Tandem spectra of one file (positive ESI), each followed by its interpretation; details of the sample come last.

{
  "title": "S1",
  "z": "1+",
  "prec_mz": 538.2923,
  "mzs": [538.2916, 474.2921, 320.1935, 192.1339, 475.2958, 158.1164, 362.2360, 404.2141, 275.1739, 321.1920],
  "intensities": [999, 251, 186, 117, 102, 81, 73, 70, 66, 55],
  "annotation": ["C25H45N3NaO6S+ precursor", "C24H41N3NaO5+ (loss of CH4OS)", "C15H27N3NaO3+", "C7H18N3O3+", "", "", "", "", "", ""]
}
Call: Level 3: C25H45N3O6S | [M+Na]+ | Carmaphycin A or isomer | CCCCCC(=O)NC(C(=O)NC(CCS(C)=O)C(=O)NC(CC(C)C)C(=O)C1(C)CO1)C(C)C. Retention 3.3 min.

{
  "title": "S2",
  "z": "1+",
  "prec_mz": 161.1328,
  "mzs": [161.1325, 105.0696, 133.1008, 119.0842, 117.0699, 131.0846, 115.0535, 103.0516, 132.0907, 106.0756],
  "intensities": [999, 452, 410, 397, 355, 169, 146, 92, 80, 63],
  "annotation": ["C12H17+ precursor", "C8H9+ (loss of C4H8)", "C10H13+ (loss of C2H4)", "", "C9H9+ (loss of C3H8)", "C10H11+ (loss of C2H6)", "", "", "", ""]
}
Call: The ion is C12H17+. Confidence 0.99. Retention 3.8 min.
Ranked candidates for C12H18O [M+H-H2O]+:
0.19 1-ethenyl-2-methyl-5-prop-1-en-2-ylcyclohex-2-en-1-ol, C=CC1(O)CC(C(=C)C)CC=C1C
0.81 none of these

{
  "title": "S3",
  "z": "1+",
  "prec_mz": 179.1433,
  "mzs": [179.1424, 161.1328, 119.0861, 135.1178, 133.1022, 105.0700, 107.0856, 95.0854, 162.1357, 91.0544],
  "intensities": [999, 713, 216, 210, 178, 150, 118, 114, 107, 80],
  "annotation": ["C12H19O+ precursor", "C12H17+ (loss of H2O)", "C9H11+ (loss of C3H8O)", "C10H15+ (loss of C2H4O)", "", "C8H9+ (loss of C4H10O)", "C8H11+ (loss of C4H8O)", "C7H11+ (loss of C5H8O)", "", "C7H7+ (loss of C5H12O)"]
}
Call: The ion is C12H19O+. Confidence 1.00. Retention 3.8 min.

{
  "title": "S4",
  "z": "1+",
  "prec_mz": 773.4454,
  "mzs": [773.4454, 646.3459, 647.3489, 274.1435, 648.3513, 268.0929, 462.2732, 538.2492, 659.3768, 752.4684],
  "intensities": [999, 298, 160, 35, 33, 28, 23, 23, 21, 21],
  "annotation": ["C42H62N4NaO8+ precursor", "", "", "C16H20NO3+", "", "", "", "C27H37N3NaO7+", "", ""]
}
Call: Ion C42H62N4NaO8+, likely [M+Na]+ of C42H62N4O8; structure open. Confidence 0.94. Retention 6.9 min.
Ranked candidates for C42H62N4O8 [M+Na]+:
0.22 C#CCCCC1OC(=O)C(C(C)CC)N(C)C(=O)C2CCCN2C(=O)C(Cc2ccccc2)OC(=O)C(C(C)CC)N(C)C(=O)C(C(C)C)NC(=O)C1C (in silico)
0.78 none of these

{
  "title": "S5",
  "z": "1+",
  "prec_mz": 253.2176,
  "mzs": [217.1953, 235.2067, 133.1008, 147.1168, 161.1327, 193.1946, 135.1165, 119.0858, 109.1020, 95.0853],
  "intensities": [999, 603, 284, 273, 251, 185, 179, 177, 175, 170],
  "annotation": ["C16H25+ (loss of 2 H2O)", "C16H27O+ (loss of H2O)", "C10H13+ (loss of C6H16O2)", "", "", "C14H25+ (loss of C2H4O2)", "C10H15+ (loss of C6H14O2)", "C9H11+ (loss of C7H18O2)", "C8H13+ (loss of C8H16O2)", "C7H11+ (loss of C9H18O2)"]
}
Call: The ion is C16H29O2+. Confidence 1.00. Retention 6.9 min.
Ranked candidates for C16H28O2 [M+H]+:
0.17 5-[(Z)-dodec-5-enyl]oxolan-2-one, CCCCCCC=CCCCCC1CCC(=O)O1
0.04 6-[(Z)-undec-4-enyl]oxan-2-one, CCCCCCC=CCCCC1CCCC(=O)O1
0.03 12-pentyl-1-oxacyclododec-7-en-2-one, CCCCCC1CCCC=CCCCCC(=O)O1
0.76 none of these

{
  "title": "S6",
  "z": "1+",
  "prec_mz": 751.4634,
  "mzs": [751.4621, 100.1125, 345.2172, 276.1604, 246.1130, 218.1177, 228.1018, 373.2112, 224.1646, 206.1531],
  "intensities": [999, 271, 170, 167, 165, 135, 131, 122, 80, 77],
  "annotation": ["C42H63N4O8+ precursor", "C6H14N+", "C20H29N2O3+", "C16H22NO3+", "C14H16NO3+", "C13H16NO2+", "C14H14NO2+", "C21H29N2O4+", "C13H22NO2+", "C13H20NO+"]
}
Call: Ion C42H63N4O8+, likely [M+H]+ of C42H62N4O8; structure open. Another ion of the same compound would help confirm this. Confidence 0.90. Retention 6.9 min.

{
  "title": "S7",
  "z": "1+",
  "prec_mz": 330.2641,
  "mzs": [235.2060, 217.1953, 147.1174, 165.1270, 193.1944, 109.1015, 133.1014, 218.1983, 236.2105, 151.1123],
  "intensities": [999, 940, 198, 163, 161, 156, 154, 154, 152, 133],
  "annotation": ["C16H27O+ (loss of C2H9NO3)", "C16H25+ (loss of C2H11NO4)", "C11H15+ (loss of C7H21NO4)", "C11H17O+ (loss of C7H19NO3)", "C14H25+ (loss of C4H11NO4)", "C8H13+", "C10H13+ (loss of C8H23NO4)", "", "", "C10H15O+ (loss of C8H21NO3)"]
}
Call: Ion C18H36NO4+, likely [M+NH4]+ of C18H32O4; structure open. Confidence 0.98. Retention 6.9 min.

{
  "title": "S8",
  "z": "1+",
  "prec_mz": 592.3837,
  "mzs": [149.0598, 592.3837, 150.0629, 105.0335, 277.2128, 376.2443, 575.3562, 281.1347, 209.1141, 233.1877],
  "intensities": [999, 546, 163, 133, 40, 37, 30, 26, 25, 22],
  "annotation": ["C9H9O2+", "C33H54NO8+ precursor", "", "C7H5O+", "", "", "", "", "", ""]
}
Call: Ion C33H54NO8+, likely [M+NH4]+ of C33H50O8; structure open. Likely class: Benzene and substituted derivatives. Confidence 0.98. Retention 8.1 min.
Ranked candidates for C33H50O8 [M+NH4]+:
0.16 CCCCCCCCc1ccc(OCCOCCOCCOCCOCCOCCOC(=O)c2ccccc2)cc1
0.15 CC(C)(C)CC(C)(C)c1ccc(OCCOCCOCCOCCOCCOCCOC(=O)c2ccccc2)cc1 (in silico)
0.69 none of these

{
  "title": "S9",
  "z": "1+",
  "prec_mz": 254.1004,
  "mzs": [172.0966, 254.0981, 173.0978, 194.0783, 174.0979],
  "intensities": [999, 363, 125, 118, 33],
  "annotation": ["C8H14NO3+ (loss of C2H3NaO2)", "C10H17NNaO5+ precursor", "", "C8H13NNaO3+ (loss of C2H4O2)", ""]
}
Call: Ion C10H17NNaO5+, likely [M+Na]+ of C10H17NO5; structure open. Likely class: Carboxylic acids and derivatives. Confidence 0.91. Retention 10.0 min.
Ranked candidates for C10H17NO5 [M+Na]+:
0.42 2-[acetyl(2-acetyloxyethyl)amino]ethyl acetate, CC(=O)OCCN(CCOC(C)=O)C(C)=O
0.04 (2-acetamido-3-acetyloxybutyl) acetate, CC(=O)NC(COC(C)=O)C(C)OC(C)=O
0.03 CC(=O)OCC(COC(C)=O)N(C)C(C)=O (in silico)
0.51 none of these

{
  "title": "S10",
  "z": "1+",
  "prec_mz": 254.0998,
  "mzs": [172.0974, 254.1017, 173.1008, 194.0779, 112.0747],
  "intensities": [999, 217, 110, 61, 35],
  "annotation": ["C8H14NO3+ (loss of C2H3NaO2)", "C10H17NNaO5+ precursor", "", "C8H13NNaO3+ (loss of C2H4O2)", ""]
}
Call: Ion C10H17NNaO5+, likely [M+Na]+ of C10H17NO5; structure open. Likely class: Carboxylic acids and derivatives. Confidence 0.91. Retention 10.6 min.
Ranked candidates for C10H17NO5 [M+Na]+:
0.42 2-[acetyl(2-acetyloxyethyl)amino]ethyl acetate, CC(=O)OCCN(CCOC(C)=O)C(C)=O
0.04 (2-acetamido-3-acetyloxybutyl) acetate, CC(=O)NC(COC(C)=O)C(C)OC(C)=O
0.03 CC(=O)OCC(COC(C)=O)N(C)C(C)=O (in silico)
0.51 none of these

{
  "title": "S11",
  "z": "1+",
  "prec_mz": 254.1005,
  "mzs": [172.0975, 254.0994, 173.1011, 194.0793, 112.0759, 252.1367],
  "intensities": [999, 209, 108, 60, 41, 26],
  "annotation": ["C8H14NO3+ (loss of C2H3NaO2)", "C10H17NNaO5+ precursor", "", "C8H13NNaO3+ (loss of C2H4O2)", "C6H10NO+ (loss of C4H7NaO4)", ""]
}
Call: Ion C10H17NNaO5+, likely [M+Na]+ of C10H17NO5; structure open. Confidence 0.91. Retention 11.1 min.
Ranked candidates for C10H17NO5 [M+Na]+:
0.42 2-[acetyl(2-acetyloxyethyl)amino]ethyl acetate, CC(=O)OCCN(CCOC(C)=O)C(C)=O
0.04 (2-acetamido-3-acetyloxybutyl) acetate, CC(=O)NC(COC(C)=O)C(C)OC(C)=O
0.03 CC(=O)OCC(COC(C)=O)N(C)C(C)=O (in silico)
0.51 none of these

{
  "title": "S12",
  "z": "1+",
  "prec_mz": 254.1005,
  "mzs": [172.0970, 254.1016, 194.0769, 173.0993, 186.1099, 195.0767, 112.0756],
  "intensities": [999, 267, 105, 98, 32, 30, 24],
  "annotation": ["C8H14NO3+ (loss of C2H3NaO2)", "C10H17NNaO5+ precursor", "", "", "", "", ""]
}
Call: Ion C10H17NNaO5+, likely [M+Na]+ of C10H17NO5; structure open. Likely class: Carboxylic acids and derivatives. Confidence 0.91. Retention 12.2 min.
Ranked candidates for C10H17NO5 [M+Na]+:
0.42 2-[acetyl(2-acetyloxyethyl)amino]ethyl acetate, CC(=O)OCCN(CCOC(C)=O)C(C)=O
0.04 (2-acetamido-3-acetyloxybutyl) acetate, CC(=O)NC(COC(C)=O)C(C)OC(C)=O
0.03 CC(=O)OCC(COC(C)=O)N(C)C(C)=O (in silico)
0.51 none of these

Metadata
Sample origin: Cyanobacteria
Instrument: maXis
Study: Cyanobacteria Plate 32 33 34
Repository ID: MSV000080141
